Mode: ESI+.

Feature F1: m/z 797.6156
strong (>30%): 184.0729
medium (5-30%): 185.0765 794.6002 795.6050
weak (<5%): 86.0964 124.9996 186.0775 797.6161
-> Composition C45H86N2O7P+; not identified further. Another ion of the same compound would help confirm this. Confidence 0.91. Observed at 23.7 min.

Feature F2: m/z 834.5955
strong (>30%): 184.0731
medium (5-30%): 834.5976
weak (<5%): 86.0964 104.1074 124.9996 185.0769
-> Lipid PC 40:6 (C48H84NO8P, [M+H]+); chains and positions are not fixed. Confidence 0.98. Observed at 23.8 min.

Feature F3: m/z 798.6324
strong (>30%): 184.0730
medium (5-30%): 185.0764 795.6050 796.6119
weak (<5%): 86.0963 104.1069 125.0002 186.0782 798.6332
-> Lipid: PC O-38:3 (C46H88NO7P, [M+H]+). Only the total of carbons and double bonds is known. Observed at 23.6 min.

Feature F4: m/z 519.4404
strong (>30%): 137.0600 [C8H9O2+] 277.1801 [C17H25O3+]
medium (5-30%): 81.0696 [C6H9+] 111.0442 [C6H7O2+] 138.0638 203.1806 [C15H23+] 231.1754 [C16H23O+] 278.1827 519.4412 [C33H59O4+ precursor]
-> Level 4: C33H59O4+. Observed at 22.0 min.

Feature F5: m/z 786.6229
strong (>30%): 184.0733 786.6216 [C48H84NO7+ precursor]
medium (5-30%): 86.0965 124.0865 146.9810 185.0764 236.1494 [C10H22NO5+] 498.3790 [C28H52NO6+] 524.3925 784.5842
weak (<5%): 125.0003 144.1021 499.3830 525.3981 766.5770
-> Lipid: DGTS 38:5 (C48H83NO7, [M+H]+). Observed at 22.6 min.

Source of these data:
Species: Orbicella faveolata
MS platform: impact II
Preparation in this study: Coral tissue extracted with methanol, dried and resuspended; LC-MS/MS on Bruker impact II QTOF.
Health: healthy (SCTLD absent)
Material: coral tissue extract
Setting: ECA
Time: Winter
Project: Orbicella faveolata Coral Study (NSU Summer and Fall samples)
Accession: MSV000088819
